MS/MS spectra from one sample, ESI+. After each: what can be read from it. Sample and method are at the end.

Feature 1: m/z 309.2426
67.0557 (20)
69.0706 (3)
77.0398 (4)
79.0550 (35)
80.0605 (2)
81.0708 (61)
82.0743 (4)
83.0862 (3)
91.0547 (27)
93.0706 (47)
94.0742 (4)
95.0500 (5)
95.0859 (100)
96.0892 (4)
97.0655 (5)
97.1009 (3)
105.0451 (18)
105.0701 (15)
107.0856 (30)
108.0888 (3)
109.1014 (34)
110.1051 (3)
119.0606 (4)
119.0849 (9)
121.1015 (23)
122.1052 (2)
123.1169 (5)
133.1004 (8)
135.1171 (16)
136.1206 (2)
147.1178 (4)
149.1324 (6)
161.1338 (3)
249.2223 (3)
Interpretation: The ion is C19H33O3+. (p = 1.00). It comes off at 6.8 min.
Ranked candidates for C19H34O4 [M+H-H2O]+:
  Avocadyne Acetate, C#CCCCCCCCCCCCC(O)CC(O)COC(C)=O 11%
  not listed 89%
Assigned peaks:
  149.1324 C11H17+
  147.1178 C11H15+
  133.1004 C10H13+
  123.1169 C9H15+
  119.0849 C9H11+
  109.1014 C8H13+
  107.0856 C8H11+
  105.0701 C8H9+
  97.0655 C6H9O+
  95.0859 C7H11+
  95.0500 C6H7O+
  93.0706 C7H9+
  91.0547 C7H7+
  81.0708 C6H9+
  79.0550 C6H7+

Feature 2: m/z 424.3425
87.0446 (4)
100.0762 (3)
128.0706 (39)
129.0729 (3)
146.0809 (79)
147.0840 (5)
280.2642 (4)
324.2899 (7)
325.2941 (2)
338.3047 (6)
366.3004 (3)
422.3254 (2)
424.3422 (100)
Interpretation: Best ion formula, uncertain: C25H46NO4+. (p = 0.81). It comes off at 6.6 min.
Assigned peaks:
  424.3422 C25H46NO4+ (precursor)
  338.3047 C21H40NO2+ loss of C4H6O2
  324.2899 C20H38NO2+
  280.2642 C18H34NO+
  146.0809 C6H12NO3+
  128.0706 C6H10NO2+
  87.0446 C4H7O2+

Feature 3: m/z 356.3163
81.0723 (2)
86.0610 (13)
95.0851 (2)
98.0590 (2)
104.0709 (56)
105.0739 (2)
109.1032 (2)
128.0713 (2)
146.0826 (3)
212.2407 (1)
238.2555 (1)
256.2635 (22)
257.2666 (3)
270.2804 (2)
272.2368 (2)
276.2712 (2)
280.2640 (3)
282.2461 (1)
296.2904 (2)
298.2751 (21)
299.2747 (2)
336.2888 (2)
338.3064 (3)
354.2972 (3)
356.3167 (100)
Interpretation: The ion is C21H42NO3+. (p = 1.00). It comes off at 6.4 min.
Assigned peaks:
  356.3167 C21H42NO3+ (precursor)
  338.3064 C21H40NO2+ loss of H2O
  298.2751 C18H36NO2+ loss of C3H6O
  280.2640 C18H34NO+ loss of C3H8O2
  256.2635 C16H34NO+
  128.0713 C6H10NO2+
  104.0709 C4H10NO2+
  86.0610 C4H8NO+

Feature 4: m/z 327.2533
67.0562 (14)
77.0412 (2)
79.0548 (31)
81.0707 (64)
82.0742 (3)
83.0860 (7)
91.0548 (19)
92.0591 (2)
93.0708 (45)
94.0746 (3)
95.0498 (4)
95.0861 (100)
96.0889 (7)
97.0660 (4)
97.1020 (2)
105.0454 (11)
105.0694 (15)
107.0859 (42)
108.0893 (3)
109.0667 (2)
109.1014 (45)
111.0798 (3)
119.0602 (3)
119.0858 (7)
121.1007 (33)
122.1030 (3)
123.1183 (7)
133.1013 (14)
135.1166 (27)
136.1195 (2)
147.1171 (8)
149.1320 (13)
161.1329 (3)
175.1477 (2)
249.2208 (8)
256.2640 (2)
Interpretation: Likely formula C19H34O4 ([M+H]+, ion C19H35O4+). Class: Fatty Acyls. (p = 0.82). It comes off at 6.8 min.
Ranked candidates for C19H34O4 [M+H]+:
  Avocadyne Acetate, C#CCCCCCCCCCCCC(O)CC(O)COC(C)=O 30%
  1,2-dihydroxyheptadec-16-yn-4-yl acetate, C#CCCCCCCCCCCCC(CC(O)CO)OC(C)=O 5%
  not listed 65%
Assigned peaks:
  249.2208 C17H29O+ loss of C2H6O3
  149.1320 C11H17+
  147.1171 C11H15+
  133.1013 C10H13+
  119.0858 C9H11+
  109.1014 C8H13+
  107.0859 C8H11+
  105.0694 C8H9+
  95.0861 C7H11+
  93.0708 C7H9+
  91.0548 C7H7+
  83.0860 C6H11+
  81.0707 C6H9+
  79.0548 C6H7+

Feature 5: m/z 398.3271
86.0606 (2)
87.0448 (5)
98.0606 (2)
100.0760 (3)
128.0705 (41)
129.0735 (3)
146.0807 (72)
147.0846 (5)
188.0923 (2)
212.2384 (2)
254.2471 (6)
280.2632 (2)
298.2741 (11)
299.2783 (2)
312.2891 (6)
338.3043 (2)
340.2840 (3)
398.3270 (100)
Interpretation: Best ion formula, uncertain: C23H44NO4+. (p = 0.51). It comes off at 6.4 min.
Assigned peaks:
  398.3270 C23H44NO4+ (precursor)
  312.2891 C19H38NO2+ loss of C4H6O2
  298.2741 C18H36NO2+
  146.0807 C6H12NO3+
  128.0705 C6H10NO2+
  87.0448 C4H7O2+

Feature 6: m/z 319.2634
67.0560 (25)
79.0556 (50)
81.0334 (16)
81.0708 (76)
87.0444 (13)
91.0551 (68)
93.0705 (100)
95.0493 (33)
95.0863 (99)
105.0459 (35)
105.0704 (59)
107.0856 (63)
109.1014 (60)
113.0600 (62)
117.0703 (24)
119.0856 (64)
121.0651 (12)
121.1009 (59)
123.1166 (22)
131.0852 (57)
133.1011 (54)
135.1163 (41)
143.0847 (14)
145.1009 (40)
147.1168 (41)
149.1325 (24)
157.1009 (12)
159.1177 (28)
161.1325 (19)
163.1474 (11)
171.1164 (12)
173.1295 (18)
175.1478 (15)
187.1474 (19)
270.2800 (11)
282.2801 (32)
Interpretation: The ion is C21H35O2+. (p = 1.00). It comes off at 6.6 min.
Assigned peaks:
  187.1474 C14H19+
  175.1478 C13H19+
  171.1164 C13H15+
  163.1474 C12H19+
  161.1325 C12H17+
  159.1177 C12H15+
  157.1009 C12H13+
  149.1325 C11H17+
  147.1168 C11H15+
  145.1009 C11H13+
  133.1011 C10H13+
  131.0852 C10H11+
  123.1166 C9H15+
  121.0651 C8H9O+
  119.0856 C9H11+
  117.0703 C9H9+
  113.0600 C6H9O2+
  109.1014 C8H13+
  107.0856 C8H11+
  105.0704 C8H9+
  95.0863 C7H11+
  95.0493 C6H7O+
  93.0705 C7H9+
  91.0551 C7H7+
  87.0444 C4H7O2+
  81.0708 C6H9+
  81.0334 C5H5O+

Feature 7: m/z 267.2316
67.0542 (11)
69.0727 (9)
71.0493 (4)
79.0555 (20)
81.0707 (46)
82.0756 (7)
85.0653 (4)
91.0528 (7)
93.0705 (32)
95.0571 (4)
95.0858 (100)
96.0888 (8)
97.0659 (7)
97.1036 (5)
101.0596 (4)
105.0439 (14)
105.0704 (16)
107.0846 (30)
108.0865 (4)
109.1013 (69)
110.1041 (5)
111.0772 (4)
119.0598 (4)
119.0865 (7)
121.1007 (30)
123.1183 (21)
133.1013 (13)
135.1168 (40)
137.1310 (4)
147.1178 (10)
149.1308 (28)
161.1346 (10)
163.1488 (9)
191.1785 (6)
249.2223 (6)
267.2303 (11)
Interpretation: The ion is C17H31O2+. (p = 0.99). It comes off at 6.9 min.
Assigned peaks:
  267.2303 C17H31O2+ (precursor)
  249.2223 C17H29O+ loss of H2O
  163.1488 C12H19+
  133.1013 C10H13+
  119.0865 C9H11+
  109.1013 C8H13+
  105.0704 C8H9+
  95.0858 C7H11+
  93.0705 C7H9+
  85.0653 C5H9O+
  81.0707 C6H9+
  71.0493 C4H7O+
  67.0542 C5H7+

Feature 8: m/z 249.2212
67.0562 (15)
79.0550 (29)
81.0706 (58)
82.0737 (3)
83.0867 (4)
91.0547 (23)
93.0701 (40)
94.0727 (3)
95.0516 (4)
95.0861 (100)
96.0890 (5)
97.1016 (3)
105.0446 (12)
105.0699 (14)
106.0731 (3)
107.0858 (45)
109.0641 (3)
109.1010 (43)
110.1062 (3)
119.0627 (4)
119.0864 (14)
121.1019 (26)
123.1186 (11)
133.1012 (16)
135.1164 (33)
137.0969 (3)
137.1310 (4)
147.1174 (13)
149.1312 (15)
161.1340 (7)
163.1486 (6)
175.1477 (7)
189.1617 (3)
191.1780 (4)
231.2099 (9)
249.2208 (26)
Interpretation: The ion is C17H29O+. (p = 1.00). It comes off at 6.9 min.
Assigned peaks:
  249.2208 C17H29O+ (precursor)
  175.1477 C13H19+ loss of C4H10O
  163.1486 C12H19+ loss of C5H10O
  147.1174 C11H15+
  133.1012 C10H13+
  119.0864 C9H11+
  109.1010 C8H13+
  107.0858 C8H11+
  105.0699 C8H9+
  95.0861 C7H11+
  93.0701 C7H9+
  91.0547 C7H7+
  81.0706 C6H9+
  79.0550 C6H7+

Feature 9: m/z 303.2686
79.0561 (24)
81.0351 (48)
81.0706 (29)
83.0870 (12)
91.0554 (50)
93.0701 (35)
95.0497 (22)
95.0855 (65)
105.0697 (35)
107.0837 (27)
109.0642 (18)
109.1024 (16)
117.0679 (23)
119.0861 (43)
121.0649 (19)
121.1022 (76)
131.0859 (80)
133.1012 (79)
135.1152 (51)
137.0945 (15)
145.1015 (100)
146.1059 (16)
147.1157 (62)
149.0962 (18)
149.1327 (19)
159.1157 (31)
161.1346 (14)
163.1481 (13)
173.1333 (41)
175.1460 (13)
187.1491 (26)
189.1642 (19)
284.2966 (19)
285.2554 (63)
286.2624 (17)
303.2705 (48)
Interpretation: The ion is C21H35O+. (p = 0.99). It comes off at 6.4 min.
Assigned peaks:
  303.2705 C21H35O+ (precursor)
  189.1642 C14H21+
  187.1491 C14H19+
  173.1333 C13H17+
  163.1481 C12H19+
  149.1327 C11H17+
  149.0962 C10H13O+
  145.1015 C11H13+
  133.1012 C10H13+
  131.0859 C10H11+
  121.0649 C8H9O+
  119.0861 C9H11+
  109.0642 C7H9O+
  105.0697 C8H9+
  95.0855 C7H11+
  95.0497 C6H7O+
  93.0701 C7H9+
  81.0706 C6H9+

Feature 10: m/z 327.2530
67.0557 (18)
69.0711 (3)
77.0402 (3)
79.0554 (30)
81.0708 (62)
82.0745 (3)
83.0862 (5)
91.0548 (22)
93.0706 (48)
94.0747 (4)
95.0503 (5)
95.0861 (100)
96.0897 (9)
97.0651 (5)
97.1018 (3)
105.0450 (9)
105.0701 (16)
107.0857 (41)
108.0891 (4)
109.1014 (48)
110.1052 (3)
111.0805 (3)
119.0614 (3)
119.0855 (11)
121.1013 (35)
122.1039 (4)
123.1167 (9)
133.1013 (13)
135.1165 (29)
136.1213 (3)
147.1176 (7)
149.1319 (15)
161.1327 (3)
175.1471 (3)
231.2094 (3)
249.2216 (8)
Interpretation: Likely formula C19H34O4 ([M+H]+, ion C19H35O4+). Class: Fatty Acyls. (p = 0.82). It comes off at 6.8 min.
Ranked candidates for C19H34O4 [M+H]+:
  Avocadyne Acetate, C#CCCCCCCCCCCCC(O)CC(O)COC(C)=O 30%
  1,2-dihydroxyheptadec-16-yn-4-yl acetate, C#CCCCCCCCCCCCC(CC(O)CO)OC(C)=O 5%
  not listed 65%
Assigned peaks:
  249.2216 C17H29O+ loss of C2H6O3
  149.1319 C11H17+
  147.1176 C11H15+
  133.1013 C10H13+
  123.1167 C9H15+
  119.0855 C9H11+
  109.1014 C8H13+
  107.0857 C8H11+
  105.0701 C8H9+
  97.0651 C6H9O+
  95.0861 C7H11+
  93.0706 C7H9+
  91.0548 C7H7+
  83.0862 C6H11+
  81.0708 C6H9+

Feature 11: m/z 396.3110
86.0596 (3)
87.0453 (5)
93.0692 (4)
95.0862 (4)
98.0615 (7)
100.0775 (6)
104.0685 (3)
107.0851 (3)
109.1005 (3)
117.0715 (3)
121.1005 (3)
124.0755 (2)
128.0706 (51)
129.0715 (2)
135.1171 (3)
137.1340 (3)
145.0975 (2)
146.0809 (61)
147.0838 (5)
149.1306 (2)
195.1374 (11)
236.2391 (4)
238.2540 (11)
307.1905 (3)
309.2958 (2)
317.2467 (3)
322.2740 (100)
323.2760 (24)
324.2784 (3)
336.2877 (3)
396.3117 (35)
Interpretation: The ion is C23H42NO4+. (p = 1.00). It comes off at 6.6 min.
Assigned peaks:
  396.3117 C23H42NO4+ (precursor)
  322.2740 C20H36NO2+ loss of C3H6O2
  238.2540 C16H32N+
  195.1374 C12H19O2+
  146.0809 C6H12NO3+
  128.0706 C6H10NO2+
  93.0692 C7H9+

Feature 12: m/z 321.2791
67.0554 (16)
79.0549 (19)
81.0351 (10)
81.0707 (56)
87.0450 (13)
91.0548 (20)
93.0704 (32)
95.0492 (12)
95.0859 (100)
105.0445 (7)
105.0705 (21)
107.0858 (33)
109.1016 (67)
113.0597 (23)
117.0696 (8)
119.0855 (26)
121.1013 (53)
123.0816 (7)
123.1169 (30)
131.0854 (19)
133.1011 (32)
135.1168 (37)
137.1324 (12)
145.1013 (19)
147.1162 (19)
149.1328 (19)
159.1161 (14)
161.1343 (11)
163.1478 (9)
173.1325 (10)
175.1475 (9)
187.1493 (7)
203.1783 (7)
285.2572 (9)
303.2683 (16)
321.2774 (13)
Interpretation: The ion is C21H37O2+. (p = 1.00). It comes off at 6.4 min.
Assigned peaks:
  321.2774 C21H37O2+ (precursor)
  303.2683 C21H35O+ loss of H2O
  285.2572 C21H33+ loss of 2 H2O
  175.1475 C13H19+
  173.1325 C13H17+
  163.1478 C12H19+
  159.1161 C12H15+
  149.1328 C11H17+
  147.1162 C11H15+
  145.1013 C11H13+
  137.1324 C10H17+
  133.1011 C10H13+
  131.0854 C10H11+
  123.1169 C9H15+
  123.0816 C8H11O+
  119.0855 C9H11+
  117.0696 C9H9+
  113.0597 C6H9O2+
  109.1016 C8H13+
  107.0858 C8H11+
  105.0705 C8H9+
  95.0859 C7H11+
  95.0492 C6H7O+
  93.0704 C7H9+
  91.0548 C7H7+
  87.0450 C4H7O2+
  81.0707 C6H9+
  79.0549 C6H7+

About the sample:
Source given for the study: food metagenome
Acquired on: maXis
Method: dilution 1x
Material: avocado
Study: GFOP - subsets - Qemistree
Tags: food, global foodomics
Accession: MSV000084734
